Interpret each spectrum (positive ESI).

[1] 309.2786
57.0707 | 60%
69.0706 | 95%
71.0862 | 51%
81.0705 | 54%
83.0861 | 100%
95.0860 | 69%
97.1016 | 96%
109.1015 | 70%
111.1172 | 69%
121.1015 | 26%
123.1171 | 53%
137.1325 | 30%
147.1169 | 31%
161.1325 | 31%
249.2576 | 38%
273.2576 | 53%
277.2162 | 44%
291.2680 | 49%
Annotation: Composition C20H37O2+; not identified further. Class: Fatty Acyls. Observed at 664 s.
Peak formulas, by exact mass: 57.0707 = C4H9+; 69.0706 = C5H9+; 71.0862 = C5H11+; 81.0705 = C6H9+; 83.0861 = C6H11+; 95.0860 = C7H11+; 97.1016 = C7H13+; 109.1015 = C8H13+; 111.1172 = C8H15+; 121.1015 = C9H13+; 123.1171 = C9H15+; 137.1325 = C10H17+; 147.1169 = C11H15+; 161.1325 = C12H17+; 249.2576 = C18H33+; 273.2576 = C20H33+; 291.2680 = C20H35O+

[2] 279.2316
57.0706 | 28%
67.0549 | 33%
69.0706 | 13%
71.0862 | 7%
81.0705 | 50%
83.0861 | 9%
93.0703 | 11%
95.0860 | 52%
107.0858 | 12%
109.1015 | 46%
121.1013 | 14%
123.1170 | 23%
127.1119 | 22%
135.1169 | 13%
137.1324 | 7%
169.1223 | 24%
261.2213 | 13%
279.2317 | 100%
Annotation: Composition C18H31O2+; not identified further. Observed at 666 s.
Peak formulas, by exact mass: 57.0706 = C4H9+; 67.0549 = C5H7+; 69.0706 = C5H9+; 71.0862 = C5H11+; 81.0705 = C6H9+; 83.0861 = C6H11+; 93.0703 = C7H9+; 95.0860 = C7H11+; 107.0858 = C8H11+; 109.1015 = C8H13+; 121.1013 = C9H13+; 123.1170 = C9H15+; 127.1119 = C8H15O+; 135.1169 = C10H15+; 137.1324 = C10H17+; 169.1223 = C10H17O2+; 261.2213 = C18H29O+; 279.2317 = C18H31O2+ precursor

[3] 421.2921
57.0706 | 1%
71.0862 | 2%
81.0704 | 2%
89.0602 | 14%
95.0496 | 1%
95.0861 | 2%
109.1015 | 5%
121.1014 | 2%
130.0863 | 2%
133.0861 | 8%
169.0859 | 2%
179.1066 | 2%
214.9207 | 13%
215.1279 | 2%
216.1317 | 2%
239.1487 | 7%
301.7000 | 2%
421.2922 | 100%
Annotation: Ion C23H42NaO5+, likely [M+Na]+ of C23H42O5; structure open. Another ion of the same compound would help confirm this. Observed at 666 s.
Peak formulas, by exact mass: 57.0706 = C4H9+; 71.0862 = C5H11+; 81.0704 = C6H9+; 95.0496 = C6H7O+; 95.0861 = C7H11+; 109.1015 = C8H13+; 121.1014 = C9H13+; 169.0859 = C9H13O3+; 179.1066 = C11H15O2+; 215.1279 = C11H19O4+; 421.2922 = C23H42NaO5+ precursor

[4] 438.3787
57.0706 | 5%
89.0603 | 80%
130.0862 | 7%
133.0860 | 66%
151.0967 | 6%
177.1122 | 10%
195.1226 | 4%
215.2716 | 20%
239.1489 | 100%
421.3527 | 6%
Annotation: Ion C23H52NO6+, likely [M+NH4]+ of C23H48O6; structure open. Observed at 669 s.
Chance of each structure for C23H48O6 [M+NH4]+: 2-[2-[2-[2-(2-tridecoxyethoxy)ethoxy]ethoxy]ethoxy]ethanol, CCCCCCCCCCCCCOCCOCCOCCOCCOCCO 30%; none of these 70%
Peak formulas, by exact mass: 57.0706 = C4H9+; 151.0967 = C6H15O4+; 195.1226 = C8H19O5+; 239.1489 = C10H23O6+; 421.3527 = C23H49O6+

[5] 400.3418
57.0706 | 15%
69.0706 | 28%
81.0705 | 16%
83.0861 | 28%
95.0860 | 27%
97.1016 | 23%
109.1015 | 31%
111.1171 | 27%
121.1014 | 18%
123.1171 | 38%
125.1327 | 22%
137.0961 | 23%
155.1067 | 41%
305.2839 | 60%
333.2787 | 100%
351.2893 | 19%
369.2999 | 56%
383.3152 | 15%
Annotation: Composition C23H46NO4+; not identified further. Observed at 670 s.
Peak formulas, by exact mass: 57.0706 = C4H9+; 69.0706 = C5H9+; 81.0705 = C6H9+; 83.0861 = C6H11+; 95.0860 = C7H11+; 97.1016 = C7H13+; 109.1015 = C8H13+; 111.1171 = C8H15+; 121.1014 = C9H13+; 123.1171 = C9H15+; 125.1327 = C9H17+; 137.0961 = C9H13O+; 155.1067 = C9H15O2+; 305.2839 = C21H37O+; 333.2787 = C22H37O2+; 351.2893 = C22H39O3+; 369.2999 = C22H41O4+

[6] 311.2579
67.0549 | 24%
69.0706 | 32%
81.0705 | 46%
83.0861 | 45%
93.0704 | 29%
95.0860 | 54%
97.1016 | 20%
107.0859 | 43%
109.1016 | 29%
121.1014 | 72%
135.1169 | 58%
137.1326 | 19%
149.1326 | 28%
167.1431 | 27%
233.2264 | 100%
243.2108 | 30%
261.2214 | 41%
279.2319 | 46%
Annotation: Composition C19H35O3+; not identified further. Observed at 671 s.
Peak formulas, by exact mass: 67.0549 = C5H7+; 69.0706 = C5H9+; 81.0705 = C6H9+; 83.0861 = C6H11+; 93.0704 = C7H9+; 95.0860 = C7H11+; 97.1016 = C7H13+; 107.0859 = C8H11+; 109.1016 = C8H13+; 121.1014 = C9H13+; 135.1169 = C10H15+; 137.1326 = C10H17+; 149.1326 = C11H17+; 167.1431 = C11H19O+; 233.2264 = C17H29+; 243.2108 = C18H27+; 261.2214 = C18H29O+; 279.2319 = C18H31O2+

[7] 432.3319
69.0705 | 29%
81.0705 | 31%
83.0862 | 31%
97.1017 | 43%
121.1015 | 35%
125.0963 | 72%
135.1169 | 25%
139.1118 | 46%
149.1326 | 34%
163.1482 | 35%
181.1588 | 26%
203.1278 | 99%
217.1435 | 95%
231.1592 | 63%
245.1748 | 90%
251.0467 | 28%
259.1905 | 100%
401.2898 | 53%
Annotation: Composition C23H46NO6+; not identified further. Observed at 671 s.
Peak formulas, by exact mass: 69.0705 = C5H9+; 81.0705 = C6H9+; 83.0862 = C6H11+; 97.1017 = C7H13+; 121.1015 = C9H13+; 125.0963 = C8H13O+; 135.1169 = C10H15+; 139.1118 = C9H15O+; 149.1326 = C11H17+; 163.1482 = C12H19+; 181.1588 = C12H21O+; 203.1278 = C10H19O4+; 217.1435 = C11H21O4+; 231.1592 = C12H23O4+; 245.1748 = C13H25O4+; 259.1905 = C14H27O4+; 401.2898 = C22H41O6+

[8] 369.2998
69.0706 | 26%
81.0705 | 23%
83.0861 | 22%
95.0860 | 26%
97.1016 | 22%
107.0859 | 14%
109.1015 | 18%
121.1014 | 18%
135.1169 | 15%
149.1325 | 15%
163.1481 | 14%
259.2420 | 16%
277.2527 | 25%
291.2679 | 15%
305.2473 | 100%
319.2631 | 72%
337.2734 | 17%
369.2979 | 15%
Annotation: Composition C22H41O4+; not identified further. Class: Fatty Acyls. Observed at 675 s.
Peak formulas, by exact mass: 69.0706 = C5H9+; 81.0705 = C6H9+; 83.0861 = C6H11+; 95.0860 = C7H11+; 97.1016 = C7H13+; 107.0859 = C8H11+; 109.1015 = C8H13+; 121.1014 = C9H13+; 135.1169 = C10H15+; 149.1325 = C11H17+; 163.1481 = C12H19+; 259.2420 = C19H31+; 277.2527 = C19H33O+; 291.2679 = C20H35O+; 305.2473 = C20H33O2+; 319.2631 = C21H35O2+; 337.2734 = C21H37O3+; 369.2979 = C22H41O4+ precursor

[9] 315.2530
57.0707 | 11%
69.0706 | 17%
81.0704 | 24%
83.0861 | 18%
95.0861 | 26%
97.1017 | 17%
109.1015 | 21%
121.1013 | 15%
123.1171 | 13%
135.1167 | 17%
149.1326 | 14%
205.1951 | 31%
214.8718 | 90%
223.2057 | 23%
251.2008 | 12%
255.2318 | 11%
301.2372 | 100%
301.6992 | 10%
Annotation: Ion C18H35O4+, likely [M+H]+ of C18H34O4; structure open. Observed at 675 s.
Peak formulas, by exact mass: 57.0707 = C4H9+; 69.0706 = C5H9+; 81.0704 = C6H9+; 83.0861 = C6H11+; 95.0861 = C7H11+; 97.1017 = C7H13+; 109.1015 = C8H13+; 121.1013 = C9H13+; 123.1171 = C9H15+; 135.1167 = C10H15+; 149.1326 = C11H17+; 205.1951 = C15H25+; 223.2057 = C15H27O+; 251.2008 = C16H27O2+; 255.2318 = C16H31O2+; 301.2372 = C17H33O4+

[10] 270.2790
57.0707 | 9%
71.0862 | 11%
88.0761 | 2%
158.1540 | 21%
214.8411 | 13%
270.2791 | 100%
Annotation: Ion C17H36NO+, likely [M+H]+ of C17H35NO; structure open. Observed at 676 s.
Chance of each structure for C17H35NO [M+H]+: N,N-bis(2-ethylhexyl)formamide, CCCCC(CC)CN(C=O)CC(CC)CCCC 28%; N,N-dioctylformamide, CCCCCCCCN(C=O)CCCCCCCC 6%; N-octylnonanamide, CCCCCCCCNC(=O)CCCCCCCC 4%; none of these 62%
Peak formulas, by exact mass: 57.0707 = C4H9+; 71.0862 = C5H11+; 88.0761 = C4H10NO+; 158.1540 = C9H20NO+; 270.2791 = C17H36NO+ precursor

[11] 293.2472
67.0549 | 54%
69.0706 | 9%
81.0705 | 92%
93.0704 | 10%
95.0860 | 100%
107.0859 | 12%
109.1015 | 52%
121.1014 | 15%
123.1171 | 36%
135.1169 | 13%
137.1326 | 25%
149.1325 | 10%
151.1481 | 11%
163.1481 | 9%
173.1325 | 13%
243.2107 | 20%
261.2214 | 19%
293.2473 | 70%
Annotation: Composition C19H33O2+; not identified further. Class: Fatty Acyls. Observed at 678 s.
Peak formulas, by exact mass: 67.0549 = C5H7+; 69.0706 = C5H9+; 81.0705 = C6H9+; 93.0704 = C7H9+; 95.0860 = C7H11+; 107.0859 = C8H11+; 109.1015 = C8H13+; 121.1014 = C9H13+; 123.1171 = C9H15+; 135.1169 = C10H15+; 137.1326 = C10H17+; 149.1325 = C11H17+; 151.1481 = C11H19+; 163.1481 = C12H19+; 243.2107 = C18H27+; 261.2214 = C18H29O+; 293.2473 = C19H33O2+ precursor

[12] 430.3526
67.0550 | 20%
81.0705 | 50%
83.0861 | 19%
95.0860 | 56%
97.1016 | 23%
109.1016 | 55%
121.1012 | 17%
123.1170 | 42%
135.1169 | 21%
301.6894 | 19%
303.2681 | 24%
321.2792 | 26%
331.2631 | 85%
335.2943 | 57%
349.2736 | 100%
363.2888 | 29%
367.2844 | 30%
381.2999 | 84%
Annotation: Ion C24H48NO5+, likely [M+NH4]+ of C24H44O5; structure open. Observed at 679 s.
Peak formulas, by exact mass: 67.0550 = C5H7+; 81.0705 = C6H9+; 83.0861 = C6H11+; 95.0860 = C7H11+; 97.1016 = C7H13+; 109.1016 = C8H13+; 121.1012 = C9H13+; 123.1170 = C9H15+; 135.1169 = C10H15+; 303.2681 = C21H35O+; 321.2792 = C21H37O2+; 331.2631 = C22H35O2+; 335.2943 = C22H39O2+; 349.2736 = C22H37O3+; 367.2844 = C22H39O4+; 381.2999 = C23H41O4+

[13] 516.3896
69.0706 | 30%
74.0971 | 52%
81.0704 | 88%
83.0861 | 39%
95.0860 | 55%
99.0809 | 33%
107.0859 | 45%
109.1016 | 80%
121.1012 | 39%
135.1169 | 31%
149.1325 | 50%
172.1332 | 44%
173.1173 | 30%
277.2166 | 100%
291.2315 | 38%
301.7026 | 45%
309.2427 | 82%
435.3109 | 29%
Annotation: Composition C28H54NO7+; not identified further. Observed at 679 s.
Peak formulas, by exact mass: 69.0706 = C5H9+; 81.0704 = C6H9+; 83.0861 = C6H11+; 95.0860 = C7H11+; 99.0809 = C6H11O+; 107.0859 = C8H11+; 109.1016 = C8H13+; 121.1012 = C9H13+; 135.1169 = C10H15+; 149.1325 = C11H17+; 172.1332 = C9H18NO2+; 173.1173 = C9H17O3+; 277.2166 = C18H29O2+; 309.2427 = C19H33O3+; 435.3109 = C26H43O5+

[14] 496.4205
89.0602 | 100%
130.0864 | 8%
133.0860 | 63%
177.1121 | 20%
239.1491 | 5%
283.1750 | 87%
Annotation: Ion C26H58NO7+, likely [M+NH4]+ of C26H54O7; structure open. Observed at 681 s.
Chance of each structure for C26H54O7 [M+NH4]+: 3,6,9,12,15,18-Hexaoxadotriacontan-1-ol, CCCCCCCCCCCCCCOCCOCCOCCOCCOCCOCCO 30%; CCCCCCCCCCCCC(C)OCCOCCOCCOCCOCCOCCO (in silico) 7%; none of these 63%
Peak formulas, by exact mass: 239.1491 = C10H23O6+; 283.1750 = C12H27O7+

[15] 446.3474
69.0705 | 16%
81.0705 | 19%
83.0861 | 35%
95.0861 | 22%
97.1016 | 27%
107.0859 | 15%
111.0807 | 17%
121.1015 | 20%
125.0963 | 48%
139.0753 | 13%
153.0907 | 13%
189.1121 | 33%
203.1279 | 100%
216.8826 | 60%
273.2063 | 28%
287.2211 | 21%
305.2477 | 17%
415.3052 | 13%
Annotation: Ion C24H48NO6+, likely [M+NH4]+ of C24H44O6; structure open. Observed at 685 s.
Chance of each structure for C24H44O6 [M+NH4]+: O=C(O)CCCCCCCCCCCCCOC(=O)CCCCCCCCC(=O)O (in silico) 12%; none of these 88%
Peak formulas, by exact mass: 69.0705 = C5H9+; 81.0705 = C6H9+; 83.0861 = C6H11+; 95.0861 = C7H11+; 97.1016 = C7H13+; 107.0859 = C8H11+; 111.0807 = C7H11O+; 121.1015 = C9H13+; 125.0963 = C8H13O+; 139.0753 = C8H11O2+; 153.0907 = C9H13O2+; 189.1121 = C9H17O4+; 203.1279 = C10H19O4+; 273.2063 = C15H29O4+; 415.3052 = C23H43O6+

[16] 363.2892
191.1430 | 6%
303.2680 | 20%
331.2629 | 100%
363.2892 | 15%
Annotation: Composition C23H39O3+; not identified further. Observed at 687 s.
Peak formulas, by exact mass: 191.1430 = C13H19O+; 303.2680 = C21H35O+; 331.2629 = C22H35O2+; 363.2892 = C23H39O3+ precursor

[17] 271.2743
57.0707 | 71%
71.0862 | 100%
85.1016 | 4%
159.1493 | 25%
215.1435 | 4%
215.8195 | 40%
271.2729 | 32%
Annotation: Ion C16H35N2O+, likely [M+H]+ of C16H34N2O; structure open. Observed at 687 s.
Chance of each structure for C16H34N2O [M+H]+: N,N-dioctylnitrous amide, CCCCCCCCN(CCCCCCCC)N=O 39%; N,N-bis(2-ethylhexyl)nitrous amide, CCCCC(CC)CN(CC(CC)CCCC)N=O 11%; none of these 50%
Peak formulas, by exact mass: 57.0707 = C4H9+; 71.0862 = C5H11+; 85.1016 = C6H13+; 159.1493 = C8H19N2O+; 271.2729 = C16H35N2O+ precursor

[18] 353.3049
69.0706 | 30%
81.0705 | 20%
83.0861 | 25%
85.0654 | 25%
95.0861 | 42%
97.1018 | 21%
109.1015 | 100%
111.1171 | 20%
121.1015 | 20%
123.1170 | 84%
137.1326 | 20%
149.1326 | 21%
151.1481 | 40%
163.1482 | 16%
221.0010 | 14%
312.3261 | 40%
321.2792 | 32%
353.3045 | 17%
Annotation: Ion C22H41O3+, likely [M+H]+ of C22H40O3; structure open. Observed at 689 s.
Peak formulas, by exact mass: 69.0706 = C5H9+; 81.0705 = C6H9+; 83.0861 = C6H11+; 85.0654 = C5H9O+; 95.0861 = C7H11+; 97.1018 = C7H13+; 109.1015 = C8H13+; 111.1171 = C8H15+; 121.1015 = C9H13+; 123.1170 = C9H15+; 137.1326 = C10H17+; 149.1326 = C11H17+; 151.1481 = C11H19+; 163.1482 = C12H19+; 321.2792 = C21H37O2+; 353.3045 = C22H41O3+ precursor

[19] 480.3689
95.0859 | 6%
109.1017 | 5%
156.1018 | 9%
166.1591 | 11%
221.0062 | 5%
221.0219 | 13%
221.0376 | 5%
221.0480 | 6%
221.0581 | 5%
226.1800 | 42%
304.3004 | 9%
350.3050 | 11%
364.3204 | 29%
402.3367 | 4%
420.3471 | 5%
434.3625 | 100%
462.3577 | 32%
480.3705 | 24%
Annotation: Best ion formula, uncertain: C28H50NO5+. Observed at 695 s.
Peak formulas, by exact mass: 95.0859 = C7H11+; 109.1017 = C8H13+; 156.1018 = C8H14NO2+; 166.1591 = C11H20N+; 226.1800 = C13H24NO2+; 304.3004 = C21H38N+; 350.3050 = C22H40NO2+; 402.3367 = C26H44NO2+; 420.3471 = C26H46NO3+; 434.3625 = C27H48NO3+; 462.3577 = C28H48NO4+; 480.3705 = C28H50NO5+ precursor

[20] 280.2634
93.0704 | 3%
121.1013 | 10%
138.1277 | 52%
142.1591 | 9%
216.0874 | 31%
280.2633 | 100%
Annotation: Composition C18H34NO+; not identified further. Observed at 697 s.
Peak formulas, by exact mass: 93.0704 = C7H9+; 121.1013 = C9H13+; 138.1277 = C9H16N+; 142.1591 = C9H20N+; 280.2633 = C18H34NO+ precursor

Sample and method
Study organism: Synechococcus and Environmental
Acquired on: Q-Exactive HF
Preparation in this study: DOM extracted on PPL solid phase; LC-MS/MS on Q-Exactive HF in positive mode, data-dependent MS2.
This injection: method: Q-Exactive HF, positive mode, MS2
Data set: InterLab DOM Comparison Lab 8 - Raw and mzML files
